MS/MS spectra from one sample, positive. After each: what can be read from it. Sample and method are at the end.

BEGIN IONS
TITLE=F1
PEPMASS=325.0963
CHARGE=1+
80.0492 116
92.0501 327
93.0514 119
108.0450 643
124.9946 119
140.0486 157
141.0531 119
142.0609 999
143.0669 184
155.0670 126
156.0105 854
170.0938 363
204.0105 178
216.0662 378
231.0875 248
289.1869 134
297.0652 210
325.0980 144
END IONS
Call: Ion C13H17N4O4S+, likely [M+H]+ of C13H16N4O4S; structure open. Class: Benzene and substituted derivatives. It comes off at 4.4 min.
Annotated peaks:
80.0492 = C5H6N+
92.0501 = C6H6N+
108.0450 = C6H6NO+
142.0609 = C5H8N3O2+
156.0105 = C6H6NO2S+
204.0105 = C10H6NO2S+
231.0875 = C11H11N4O2+
297.0652 = C11H13N4O4S+
325.0980 = precursor
Possible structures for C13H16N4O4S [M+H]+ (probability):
0.30 CCOc1ncnc(NS(=O)(=O)c2ccc(N)cc2)c1OC
0.04 CCOc1nc(NS(=O)(=O)c2ccc(N)cc2)ncc1OC
0.66 not listed

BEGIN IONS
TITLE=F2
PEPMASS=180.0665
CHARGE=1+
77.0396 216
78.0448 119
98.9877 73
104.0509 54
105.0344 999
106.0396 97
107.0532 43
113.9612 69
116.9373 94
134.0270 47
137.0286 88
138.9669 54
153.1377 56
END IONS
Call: The ion is C9H10NO3+. Class: Benzene and substituted derivatives. It comes off at 1.5 min.
Annotated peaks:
77.0396 = C6H5+
104.0509 = C7H6N+
105.0344 = C7H5O+

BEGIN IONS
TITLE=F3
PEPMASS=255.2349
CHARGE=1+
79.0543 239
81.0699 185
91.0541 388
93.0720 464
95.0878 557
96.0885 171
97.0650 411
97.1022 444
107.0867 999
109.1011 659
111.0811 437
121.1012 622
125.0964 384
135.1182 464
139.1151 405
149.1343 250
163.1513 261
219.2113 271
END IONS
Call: The ion is C16H31O2+. It comes off at 7.9 min.
Annotated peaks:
79.0543 = C6H7+
81.0699 = C6H9+
91.0541 = C7H7+
97.0650 = C6H9O+
97.1022 = C7H13+
107.0867 = C8H11+
109.1011 = C8H13+
111.0811 = C7H11O+
121.1012 = C9H13+
125.0964 = C8H13O+
135.1182 = C10H15+
219.2113 = C16H27+

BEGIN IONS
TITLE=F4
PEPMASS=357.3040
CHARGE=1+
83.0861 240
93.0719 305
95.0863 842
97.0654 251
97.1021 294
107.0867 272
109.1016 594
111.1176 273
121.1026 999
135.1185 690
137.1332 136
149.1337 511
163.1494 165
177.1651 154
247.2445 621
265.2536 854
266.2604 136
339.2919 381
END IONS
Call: Ion C21H41O4+, likely [M+H]+ of C21H40O4; structure open. Class: Glycerolipids. It comes off at 8.1 min.
Annotated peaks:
83.0861 = C6H11+
95.0863 = C7H11+
97.0654 = C6H9O+
97.1021 = C7H13+
107.0867 = C8H11+
109.1016 = C8H13+
111.1176 = C8H15+
121.1026 = C9H13+
135.1185 = C10H15+
137.1332 = C10H17+
149.1337 = C11H17+
163.1494 = C12H19+
177.1651 = C13H21+
247.2445 = C18H31+
265.2536 = C18H33O+
339.2919 = C21H39O3+

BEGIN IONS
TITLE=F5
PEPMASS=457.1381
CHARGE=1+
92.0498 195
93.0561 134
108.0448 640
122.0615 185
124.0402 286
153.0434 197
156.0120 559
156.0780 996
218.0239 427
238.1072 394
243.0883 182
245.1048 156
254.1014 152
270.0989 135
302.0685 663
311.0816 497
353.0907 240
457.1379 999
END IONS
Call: Ion C18H25N4O8S+, likely [M+H]+ of C18H24N4O8S; structure open. Class: Benzene and substituted derivatives. It comes off at 3.6 min.
Annotated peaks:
92.0498 = C6H6N+
93.0561 = C3H9O3+
108.0448 = C6H6NO+
124.0402 = C6H6NO2+
238.1072 = C12H16NO4+
311.0816 = C12H15N4O4S+
457.1379 = precursor
Possible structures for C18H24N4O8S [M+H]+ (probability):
0.22 COc1cc(NS(=O)(=O)c2ccc(NC3OC(C)C(O)C(O)C3O)cc2)nc(OC)n1 (in silico)
0.78 not listed

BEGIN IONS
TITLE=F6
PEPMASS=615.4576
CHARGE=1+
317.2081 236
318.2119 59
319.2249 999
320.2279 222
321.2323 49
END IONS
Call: The ion is C36H64NaO6+. It comes off at 7.1 min.

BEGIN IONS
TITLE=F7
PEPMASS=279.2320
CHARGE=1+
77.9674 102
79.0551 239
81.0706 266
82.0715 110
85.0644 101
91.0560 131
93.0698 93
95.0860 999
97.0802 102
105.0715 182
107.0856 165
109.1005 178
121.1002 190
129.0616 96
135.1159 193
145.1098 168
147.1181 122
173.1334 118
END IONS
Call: The ion is C18H31O2+. It comes off at 6.6 min.
Annotated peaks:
79.0551 = C6H7+
81.0706 = C6H9+
85.0644 = C5H9O+
91.0560 = C7H7+
93.0698 = C7H9+
95.0860 = C7H11+
105.0715 = C8H9+
107.0856 = C8H11+
109.1005 = C8H13+
121.1002 = C9H13+
135.1159 = C10H15+
147.1181 = C11H15+

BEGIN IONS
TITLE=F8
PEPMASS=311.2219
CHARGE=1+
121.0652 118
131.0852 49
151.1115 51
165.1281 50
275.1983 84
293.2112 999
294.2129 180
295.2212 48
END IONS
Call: Ion C18H31O4+, likely [M+H]+ of C18H30O4; structure open. It comes off at 6.2 min.
Annotated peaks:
121.0652 = C8H9O+
131.0852 = C10H11+
151.1115 = C10H15O+
165.1281 = C11H17O+
275.1983 = C18H27O2+
293.2112 = C18H29O3+

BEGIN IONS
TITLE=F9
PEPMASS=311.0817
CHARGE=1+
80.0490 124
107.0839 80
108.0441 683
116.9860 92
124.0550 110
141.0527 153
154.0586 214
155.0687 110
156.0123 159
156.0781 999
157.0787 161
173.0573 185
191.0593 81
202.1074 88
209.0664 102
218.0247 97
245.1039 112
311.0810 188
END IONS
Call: The ion is C12H15N4O4S+. It comes off at 3.9 min.
Annotated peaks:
80.0490 = C5H6N+
107.0839 = C8H11+
108.0441 = C6H6NO+
156.0123 = C6H6NO2S+
173.0573 = C6H9N2O4+
191.0593 = C5H11N4O2S+
209.0664 = C8H9N4O3+
245.1039 = C12H13N4O2+
311.0810 = precursor

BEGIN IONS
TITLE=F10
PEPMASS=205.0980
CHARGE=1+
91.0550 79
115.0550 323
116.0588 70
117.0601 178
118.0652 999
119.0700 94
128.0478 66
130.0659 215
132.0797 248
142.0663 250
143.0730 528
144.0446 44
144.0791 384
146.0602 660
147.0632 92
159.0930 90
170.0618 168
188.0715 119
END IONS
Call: Level 2: Tryptophan | C11H12N2O2 | [M+H]+ | NC(Cc1c[nH]c2ccccc12)C(=O)O. Belongs to Indoles and derivatives. It comes off at 0.9 min.
Annotated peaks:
91.0550 = C7H7+
115.0550 = C9H7+
118.0652 = C8H8N+ from *c1c[nH]c2ccccc12
130.0659 = C9H8N+ indolylmethyl (quinolinium)
132.0797 = C9H10N+ from *Cc1c[nH]c2ccccc12
142.0663 = C10H8N+
144.0791 = C10H10N+
146.0602 = C9H8NO+
159.0930 = C10H11N2+ tryptophan immonium
170.0618 = C11H8NO+
188.0715 = C11H10NO2+

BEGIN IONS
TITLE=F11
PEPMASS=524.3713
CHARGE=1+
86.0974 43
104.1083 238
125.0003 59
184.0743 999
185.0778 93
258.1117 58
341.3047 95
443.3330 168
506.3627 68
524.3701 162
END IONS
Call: lysophosphatidylcholine; LPC 18:0; C26H54NO7P; [M+H]+. It comes off at 7.2 min.
Annotated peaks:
86.0974 = C5H12N+
104.1083 = C5H14NO+
125.0003 = C2H6O4P+
341.3047 = C21H41O3+
506.3627 = C26H53NO6P+
524.3701 = precursor

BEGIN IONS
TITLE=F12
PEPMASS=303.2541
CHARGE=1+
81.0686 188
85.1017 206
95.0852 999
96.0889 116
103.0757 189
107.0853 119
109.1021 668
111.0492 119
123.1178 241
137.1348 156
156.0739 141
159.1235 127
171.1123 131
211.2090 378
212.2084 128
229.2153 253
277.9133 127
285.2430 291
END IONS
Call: The ion is C17H35O4+. It comes off at 7.1 min.
Annotated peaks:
81.0686 = C6H9+
85.1017 = C6H13+
95.0852 = C7H11+
103.0757 = C5H11O2+
107.0853 = C8H11+
109.1021 = C8H13+
123.1178 = C9H15+
229.2153 = C14H29O2+
285.2430 = C17H33O3+

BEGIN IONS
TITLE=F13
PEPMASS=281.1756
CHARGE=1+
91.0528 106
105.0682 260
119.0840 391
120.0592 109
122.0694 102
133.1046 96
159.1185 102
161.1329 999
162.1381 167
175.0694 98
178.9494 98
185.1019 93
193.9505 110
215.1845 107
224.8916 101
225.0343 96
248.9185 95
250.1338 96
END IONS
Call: Ion C16H25O4+, likely [M+H]+ of C16H24O4; structure open. It comes off at 5.5 min.
Annotated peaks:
91.0528 = C7H7+
105.0682 = C8H9+
119.0840 = C9H11+
159.1185 = C12H15+
161.1329 = C12H17+
Possible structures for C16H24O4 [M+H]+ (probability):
0.07 CC1CCCC=CC2CC(O)CC2C(O)C=CC(=O)O1
0.05 6alpha-hydroxybrefeldin C, CC1CCCC=CC2CCC(O)C2C(O)C=CC(=O)O1
0.04 4-epi-8alpha-hydroxy-15-epi-brefeldin C, CC1CCCC=CC2C(O)CCC2C(O)C=CC(=O)O1
0.04 CC(C)Cc1ccc(C(C)C(=O)OC(CO)CO)cc1
0.80 not listed

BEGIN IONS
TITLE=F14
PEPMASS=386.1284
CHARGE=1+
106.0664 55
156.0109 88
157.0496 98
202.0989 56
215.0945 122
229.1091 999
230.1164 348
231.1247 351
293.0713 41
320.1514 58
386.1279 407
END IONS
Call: Ion C18H20N5O3S+, likely [M+H]+ of C18H19N5O3S; structure open. Class: Benzene and substituted derivatives. It comes off at 5.4 min.
Annotated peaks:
106.0664 = C7H8N+
156.0109 = C6H6NO2S+
157.0496 = C8H5N4+
230.1164 = C14H16NO2+
231.1247 = C12H15N4O+
320.1514 = C18H18N5O+
386.1279 = precursor
Possible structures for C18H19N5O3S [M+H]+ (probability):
0.11 Nc1ccc(S(=O)(=O)Nc2nc3ccccc3nc2N2CCOCC2)cc1
0.89 not listed

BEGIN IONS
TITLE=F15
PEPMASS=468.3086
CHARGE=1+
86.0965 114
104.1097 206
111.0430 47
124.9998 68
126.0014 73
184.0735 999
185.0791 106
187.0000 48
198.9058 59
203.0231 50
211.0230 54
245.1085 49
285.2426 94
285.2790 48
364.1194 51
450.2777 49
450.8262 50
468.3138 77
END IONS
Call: The ion is C22H47NO7P+. Class: Glycerophospholipids. It comes off at 6.0 min.
Annotated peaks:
86.0965 = C5H12N+
111.0430 = C6H7O2+
124.9998 = C2H6O4P+
187.0000 = C3H8O7P+
285.2426 = C17H33O3+
285.2790 = C18H37O2+

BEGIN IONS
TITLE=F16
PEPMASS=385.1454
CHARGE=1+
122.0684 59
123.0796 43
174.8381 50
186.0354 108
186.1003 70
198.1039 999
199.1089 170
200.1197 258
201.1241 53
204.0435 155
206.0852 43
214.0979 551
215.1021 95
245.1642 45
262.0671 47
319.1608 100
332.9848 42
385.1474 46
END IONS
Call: Ion C18H21N6O2S+, likely [M+H]+ of C18H20N6O2S; structure open. Class: Benzene and substituted derivatives. It comes off at 4.5 min.
Annotated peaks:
123.0796 = C8H11O+
214.0979 = C12H12N3O+
385.1474 = precursor
Possible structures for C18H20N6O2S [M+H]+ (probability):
0.23 Cc1cc(C)nc(Nc2ccc(S(=O)(=O)Nc3nc(C)cc(C)n3)cc2)n1 (in silico)
0.77 not listed

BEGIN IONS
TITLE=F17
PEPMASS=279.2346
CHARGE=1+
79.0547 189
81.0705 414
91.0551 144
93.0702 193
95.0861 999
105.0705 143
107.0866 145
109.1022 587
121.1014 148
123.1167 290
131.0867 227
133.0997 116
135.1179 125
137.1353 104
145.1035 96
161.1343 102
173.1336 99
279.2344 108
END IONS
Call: [M+H]+ of C18H30O2. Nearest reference: FA 18:3; the fit is partial. Compound class: fatty acid. It comes off at 7.7 min.
Annotated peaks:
79.0547 = C6H7+
81.0705 = C6H9+
91.0551 = C7H7+
93.0702 = C7H9+
95.0861 = C7H11+
105.0705 = C8H9+
107.0866 = C8H11+
109.1022 = C8H13+
121.1014 = C9H13+
123.1167 = C9H15+
131.0867 = C10H11+
133.0997 = C10H13+
135.1179 = C10H15+
279.2344 = precursor

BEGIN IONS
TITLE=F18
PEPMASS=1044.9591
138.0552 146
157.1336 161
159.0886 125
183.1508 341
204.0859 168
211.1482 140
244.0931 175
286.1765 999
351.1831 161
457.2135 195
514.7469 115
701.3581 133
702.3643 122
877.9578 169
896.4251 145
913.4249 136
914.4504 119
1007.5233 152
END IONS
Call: No annotation. It comes off at 3.8 min.

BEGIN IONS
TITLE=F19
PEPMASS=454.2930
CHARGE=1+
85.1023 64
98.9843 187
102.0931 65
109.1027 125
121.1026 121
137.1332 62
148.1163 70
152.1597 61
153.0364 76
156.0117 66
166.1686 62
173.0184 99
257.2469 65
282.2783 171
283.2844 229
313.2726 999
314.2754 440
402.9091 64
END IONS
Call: Fragments are those of a lysophosphatidylethanolamine. Mass fits LPE 16:0, C21H44NO7P, as [M+H]+. The spectrum gives chain length, not branching or attachment site. It comes off at 6.5 min.
Annotated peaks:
85.1023 = C6H13+
98.9843 = H4O4P+
102.0931 = C5H12NO+
109.1027 = C8H13+
121.1026 = C9H13+
137.1332 = C10H17+
257.2469 = C16H33O2+
282.2783 = C18H36NO+
313.2726 = C19H37O3+

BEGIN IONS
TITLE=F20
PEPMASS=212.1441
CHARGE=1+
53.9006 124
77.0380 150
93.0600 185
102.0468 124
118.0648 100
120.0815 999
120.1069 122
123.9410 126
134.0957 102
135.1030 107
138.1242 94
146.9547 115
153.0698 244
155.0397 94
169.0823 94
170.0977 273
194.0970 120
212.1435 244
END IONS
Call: Ion C15H18N+, likely [M+H]+ of C15H17N; structure open. It comes off at 7.0 min.
Annotated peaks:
77.0380 = C6H5+
118.0648 = C8H8N+
120.0815 = C8H10N+
134.0957 = C9H12N+
153.0698 = C12H9+
170.0977 = C12H12N+
212.1435 = precursor

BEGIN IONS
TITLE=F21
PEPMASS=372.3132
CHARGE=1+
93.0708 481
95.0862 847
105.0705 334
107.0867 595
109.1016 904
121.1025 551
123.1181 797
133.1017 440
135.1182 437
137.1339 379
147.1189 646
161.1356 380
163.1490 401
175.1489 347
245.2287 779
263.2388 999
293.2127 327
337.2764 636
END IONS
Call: C21H38O4, [M+NH4]+: MG 18:2 or an isomer (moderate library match). Belongs to monoacylglycerol. It comes off at 7.7 min.
Annotated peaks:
93.0708 = C7H9+
95.0862 = C7H11+
105.0705 = C8H9+
107.0867 = C8H11+
109.1016 = C8H13+
121.1025 = C9H13+
123.1181 = C9H15+
133.1017 = C10H13+
135.1182 = C10H15+
137.1339 = C10H17+
163.1490 = C12H19+
175.1489 = C13H19+
245.2287 = C18H29+
263.2388 = C18H31O+
337.2764 = C21H37O3+

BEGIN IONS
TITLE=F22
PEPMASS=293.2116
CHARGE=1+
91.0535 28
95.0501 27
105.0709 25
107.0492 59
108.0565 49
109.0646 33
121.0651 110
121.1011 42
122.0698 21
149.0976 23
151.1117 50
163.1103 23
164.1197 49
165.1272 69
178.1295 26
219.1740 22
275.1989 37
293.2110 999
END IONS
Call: The ion is C18H29O3+. It comes off at 6.4 min.
Annotated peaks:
91.0535 = C7H7+
95.0501 = C6H7O+
105.0709 = C8H9+
107.0492 = C7H7O+
109.0646 = C7H9O+
121.0651 = C8H9O+
121.1011 = C9H13+
149.0976 = C10H13O+
151.1117 = C10H15O+
163.1103 = C11H15O+
165.1272 = C11H17O+
219.1740 = C15H23O+
275.1989 = C18H27O2+
293.2110 = precursor

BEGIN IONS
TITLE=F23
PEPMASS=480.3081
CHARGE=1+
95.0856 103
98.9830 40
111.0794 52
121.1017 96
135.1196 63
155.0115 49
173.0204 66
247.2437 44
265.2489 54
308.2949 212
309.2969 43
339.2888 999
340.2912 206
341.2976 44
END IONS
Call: [M+H]+ of LPE 18:1, C23H46NO7P (rule-based lipid annotation). It comes off at 6.7 min.
Annotated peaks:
95.0856 = C7H11+
98.9830 = H4O4P+
111.0794 = C7H11O+
121.1017 = C9H13+
173.0204 = C3H10O6P+
247.2437 = C18H31+
308.2949 = C20H38NO+
339.2888 = C21H39O3+

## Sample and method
Sample origin: Homo sapiens
Acquired on: maXis
Study design: Human breast milk was extracted with different solvents (methanol and ethanol at 50% and 80%) to compare extraction efficiency. Samples were analysed by C18 reversed-phase UHPLC-MS/MS in positive mode.
Method: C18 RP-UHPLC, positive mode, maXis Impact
Extract: 50% methanol
Material: breast milk
Dataset: Breast Milk metabolomics - Solvent Screen - take 2
Repository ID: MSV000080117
